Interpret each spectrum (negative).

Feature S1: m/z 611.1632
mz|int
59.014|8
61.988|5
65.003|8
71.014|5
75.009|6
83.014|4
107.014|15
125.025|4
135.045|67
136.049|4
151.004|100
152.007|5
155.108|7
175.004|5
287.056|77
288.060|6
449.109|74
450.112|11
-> C27H31O16-; most likely C27H32O16 as [M-H]-. No structure assigned. Class: Flavonoids. Estimated probability 0.99. Collision energy 27.5.
Possible structures for C27H32O16 [M-H]- (probability): eriodictoyl-7-O-sophoroside, O=C1CC(c2ccc(O)c(O)c2)Oc2cc(OC3OC(CO)C(O)C(O)C3OC3OC(CO)C(O)C(O)C3O)cc(O)c21, p=0.05 | O=C1CC(c2ccc(O)c(OC3OC(CO)C(O)C(O)C3O)c2)Oc2cc(OC3OC(CO)C(O)C(O)C3O)cc(O)c21 (in silico), p=0.05 | O=C1CC(c2ccc(OC3OC(CO)C(O)C(O)C3O)c(O)c2)Oc2cc(OC3OC(CO)C(O)C(O)C3O)cc(O)c21, p=0.04 | something else, p=0.86
Peak assignments: m/z 449.109 C21H21O11- | m/z 287.056 C15H11O6- | m/z 155.108 C9H15O2- | m/z 135.045 C8H7O2- | m/z 125.025 C6H5O3- | m/z 75.009 C2H3O3- | m/z 71.014 C3H3O2- | m/z 65.003 C4HO- | m/z 59.014 C2H3O2-

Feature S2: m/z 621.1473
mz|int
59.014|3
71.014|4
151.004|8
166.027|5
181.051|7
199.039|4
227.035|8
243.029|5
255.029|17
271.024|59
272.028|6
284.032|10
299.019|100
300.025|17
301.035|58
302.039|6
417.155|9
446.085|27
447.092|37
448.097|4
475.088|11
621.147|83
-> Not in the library, but it fragments like 3-Glu-7-Rha Quercetin (NMR) (CC1OC(Oc2cc(O)c3c(=O)c(OC4OC(CO)C(O)C(O)C4O)c(-c4ccc(O)c(O)c4)oc3c2)C(O)C(O)C1O) offset by +12.0000 = +C. Ion C28H29O16-, neutral C28H30O16. Treat the relationship as a lead only. Collision energy 27.5.
Peak assignments: m/z 621.147 C28H29O16- (precursor) | m/z 475.088 C22H19O12- | m/z 447.092 C21H19O11- | m/z 446.085 C21H18O11-• | m/z 301.035 C15H9O7- | m/z 284.032 C15H8O6-•

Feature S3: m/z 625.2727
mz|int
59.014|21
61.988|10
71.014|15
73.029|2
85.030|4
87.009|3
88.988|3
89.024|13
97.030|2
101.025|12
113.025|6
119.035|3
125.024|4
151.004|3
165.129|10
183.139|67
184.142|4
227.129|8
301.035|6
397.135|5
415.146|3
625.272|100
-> Ion formula C27H45O16-; adduct and structure open. Estimated probability 0.99. Collision energy 27.5.
Peak assignments: m/z 625.272 C27H45O16- (precursor) | m/z 415.146 C15H27O13- | m/z 397.135 C15H25O12- | m/z 301.035 C15H9O7- | m/z 227.129 C12H19O4- | m/z 183.139 C11H19O2- | m/z 165.129 C11H17O- | m/z 125.024 C6H5O3- | m/z 119.035 C4H7O4- | m/z 113.025 C5H5O3- | m/z 101.025 C4H5O3- | m/z 89.024 C3H5O3- | m/z 88.988 C2HO4- | m/z 87.009 C3H3O3- | m/z 85.030 C4H5O2- | m/z 71.014 C3H3O2- | m/z 59.014 C2H3O2-

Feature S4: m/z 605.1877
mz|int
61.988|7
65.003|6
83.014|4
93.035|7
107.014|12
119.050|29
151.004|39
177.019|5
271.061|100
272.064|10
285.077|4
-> C29H33O14-; most likely C29H34O14 as [M-H]-. No structure assigned. Class: Flavonoids. Estimated probability 0.92. Collision energy 27.5.
Peak assignments: m/z 285.077 C16H13O5- | m/z 271.061 C15H11O5- | m/z 177.019 C9H5O4- | m/z 119.050 C8H7O- | m/z 93.035 C6H5O- | m/z 83.014 C4H3O2- | m/z 65.003 C4HO-

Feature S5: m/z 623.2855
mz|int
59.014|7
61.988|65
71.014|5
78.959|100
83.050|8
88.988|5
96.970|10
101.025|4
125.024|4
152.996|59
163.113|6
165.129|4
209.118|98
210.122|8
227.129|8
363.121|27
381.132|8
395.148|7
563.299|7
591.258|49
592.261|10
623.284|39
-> Ion formula C28H48O13P-; adduct and structure open. Class: Glycerophospholipids. Estimated probability 0.97. Collision energy 27.5.
Peak assignments: m/z 623.284 C28H48O13P- (precursor) | m/z 591.258 C27H44O12P- (CH4O lost) | m/z 395.148 C16H28O9P- | m/z 381.132 C15H26O9P- | m/z 363.121 C15H24O8P- | m/z 227.129 C12H19O4- | m/z 209.118 C12H17O3- | m/z 163.113 C11H15O- | m/z 152.996 C3H6O5P- | m/z 96.970 H2O4P- | m/z 88.988 C2HO4- | m/z 83.050 C5H7O- | m/z 78.959 O3P- | m/z 71.014 C3H3O2- | m/z 59.014 C2H3O2-

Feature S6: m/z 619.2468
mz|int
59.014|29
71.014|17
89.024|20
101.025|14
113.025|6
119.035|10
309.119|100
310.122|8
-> Ion formula C24H43O18-; adduct and structure open. Estimated probability 1.00. Collision energy 27.5.
Peak assignments: m/z 309.119 C12H21O9- | m/z 119.035 C4H7O4- | m/z 113.025 C5H5O3- | m/z 101.025 C4H5O3- | m/z 89.024 C3H5O3- | m/z 71.014 C3H3O2- | m/z 59.014 C2H3O2-

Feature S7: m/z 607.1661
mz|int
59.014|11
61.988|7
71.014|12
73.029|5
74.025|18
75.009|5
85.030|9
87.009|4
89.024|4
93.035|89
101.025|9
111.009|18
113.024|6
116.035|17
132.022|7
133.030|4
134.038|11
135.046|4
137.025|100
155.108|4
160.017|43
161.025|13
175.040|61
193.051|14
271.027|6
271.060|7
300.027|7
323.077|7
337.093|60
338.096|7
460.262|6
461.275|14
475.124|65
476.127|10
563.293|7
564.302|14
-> C28H31O15-; most likely C28H32O15 as [M-H]-. No structure assigned. Estimated probability 0.99. Collision energy 27.5.
Peak assignments: m/z 475.124 C23H23O11- | m/z 337.093 C16H17O8- | m/z 323.077 C15H15O8- | m/z 271.060 C15H11O5- | m/z 193.051 C10H9O4- | m/z 175.040 C10H7O3- | m/z 161.025 C9H5O3- | m/z 137.025 C7H5O3- | m/z 134.038 C8H6O2-• | m/z 133.030 C8H5O2- | m/z 113.024 C5H5O3- | m/z 111.009 C5H3O3- | m/z 101.025 C4H5O3- | m/z 93.035 C6H5O- | m/z 89.024 C3H5O3- | m/z 87.009 C3H3O3- | m/z 85.030 C4H5O2- | m/z 75.009 C2H3O3- | m/z 73.029 C3H5O2- | m/z 71.014 C3H3O2- | m/z 59.014 C2H3O2-

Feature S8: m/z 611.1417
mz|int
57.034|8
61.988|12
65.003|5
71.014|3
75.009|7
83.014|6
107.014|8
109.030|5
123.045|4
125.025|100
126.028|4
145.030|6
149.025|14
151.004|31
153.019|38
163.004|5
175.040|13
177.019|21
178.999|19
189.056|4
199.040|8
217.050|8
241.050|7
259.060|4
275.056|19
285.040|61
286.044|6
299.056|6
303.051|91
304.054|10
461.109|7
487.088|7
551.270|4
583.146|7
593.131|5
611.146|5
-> Ion formula C30H27O14-; adduct and structure open. Estimated probability 1.00. Collision energy 27.5.
Peak assignments: m/z 611.146 C30H27O14- (precursor) | m/z 593.131 C30H25O13- (H2O lost) | m/z 583.146 C29H27O13- (CO lost) | m/z 487.088 C23H19O12- | m/z 461.109 C22H21O11- | m/z 303.051 C15H11O7- | m/z 299.056 C16H11O6- | m/z 285.040 C15H9O6- | m/z 275.056 C14H11O6- | m/z 241.050 C14H9O4- | m/z 217.050 C12H9O4- | m/z 199.040 C12H7O3- | m/z 177.019 C9H5O4- | m/z 175.040 C10H7O3- | m/z 153.019 C7H5O4- | m/z 149.025 C8H5O3- | m/z 145.030 C9H5O2- | m/z 125.025 C6H5O3- | m/z 123.045 C7H7O2- | m/z 109.030 C6H5O2- | m/z 83.014 C4H3O2- | m/z 75.009 C2H3O3- | m/z 65.003 C4HO- | m/z 57.034 C3H5O-

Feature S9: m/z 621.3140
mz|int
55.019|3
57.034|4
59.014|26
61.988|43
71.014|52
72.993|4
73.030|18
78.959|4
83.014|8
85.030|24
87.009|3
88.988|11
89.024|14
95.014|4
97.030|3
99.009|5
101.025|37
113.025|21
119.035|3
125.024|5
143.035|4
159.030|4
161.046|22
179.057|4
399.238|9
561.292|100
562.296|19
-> Ion formula C29H49O14-; adduct and structure open. Estimated probability 0.91. Collision energy 27.5.
Peak assignments: m/z 561.292 C27H45O12- (C2H4O2 lost) | m/z 399.238 C21H35O7- | m/z 161.046 C6H9O5- | m/z 159.030 C6H7O5- | m/z 125.024 C6H5O3- | m/z 113.025 C5H5O3- | m/z 101.025 C4H5O3- | m/z 99.009 C4H3O3- | m/z 89.024 C3H5O3- | m/z 88.988 C2HO4- | m/z 85.030 C4H5O2- | m/z 83.014 C4H3O2- | m/z 73.030 C3H5O2- | m/z 71.014 C3H3O2- | m/z 59.014 C2H3O2-

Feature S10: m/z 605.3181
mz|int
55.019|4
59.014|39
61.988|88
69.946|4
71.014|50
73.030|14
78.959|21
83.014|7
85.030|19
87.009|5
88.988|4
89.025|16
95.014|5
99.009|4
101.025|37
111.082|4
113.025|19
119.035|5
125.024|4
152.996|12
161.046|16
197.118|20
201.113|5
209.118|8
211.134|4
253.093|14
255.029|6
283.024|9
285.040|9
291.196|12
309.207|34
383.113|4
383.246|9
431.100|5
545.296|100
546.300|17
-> Ion formula C29H49O13-; adduct and structure open. Estimated probability 0.96. Collision energy 27.5.
Peak assignments: m/z 545.296 C27H45O11- (C2H4O2 lost) | m/z 309.207 C18H29O4- | m/z 291.196 C18H27O3- | m/z 285.040 C15H9O6- | m/z 253.093 C9H17O8- | m/z 211.134 C12H19O3- | m/z 209.118 C12H17O3- | m/z 201.113 C10H17O4- | m/z 197.118 C11H17O3- | m/z 161.046 C6H9O5- | m/z 119.035 C4H7O4- | m/z 113.025 C5H5O3- | m/z 101.025 C4H5O3- | m/z 99.009 C4H3O3- | m/z 95.014 C5H3O2- | m/z 89.025 C3H5O3- | m/z 88.988 C2HO4- | m/z 87.009 C3H3O3- | m/z 85.030 C4H5O2- | m/z 83.014 C4H3O2- | m/z 73.030 C3H5O2- | m/z 71.014 C3H3O2- | m/z 59.014 C2H3O2- | m/z 55.019 C3H3O-

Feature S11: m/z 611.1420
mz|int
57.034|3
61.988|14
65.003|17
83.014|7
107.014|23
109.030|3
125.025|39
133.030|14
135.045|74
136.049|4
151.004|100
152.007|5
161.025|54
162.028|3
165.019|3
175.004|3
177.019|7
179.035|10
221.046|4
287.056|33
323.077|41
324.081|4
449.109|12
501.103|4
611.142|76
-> Ion formula C30H27O14-; adduct and structure open. Class: Flavonoids. Estimated probability 1.00. Collision energy 27.5.
Peak assignments: m/z 611.142 C30H27O14- (precursor) | m/z 501.103 C24H21O12- | m/z 449.109 C21H21O11- | m/z 323.077 C15H15O8- | m/z 287.056 C15H11O6- | m/z 221.046 C11H9O5- | m/z 179.035 C9H7O4- | m/z 177.019 C9H5O4- | m/z 161.025 C9H5O3- | m/z 135.045 C8H7O2- | m/z 133.030 C8H5O2- | m/z 125.025 C6H5O3- | m/z 83.014 C4H3O2- | m/z 65.003 C4HO-

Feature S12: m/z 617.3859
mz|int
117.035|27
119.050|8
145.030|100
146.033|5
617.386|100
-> [M-H]- of C39H54O6. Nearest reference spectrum 3-O-E-p-coumaroyl alphitolic acid, C=C(C)C1CCC2(C(=O)O)CCC3(C)C(CCC4C5(C)CC(O)C(OC(=O)C=Cc6ccc(O)cc6)C(C)(C)C5CCC43C)C12; the fit is partial, so an isomer is as likely. Belongs to Prenol lipids. Collision energy 27.5.
Peak assignments: m/z 617.386 C39H53O6- (precursor) | m/z 145.030 C9H5O2- | m/z 119.050 C8H7O-
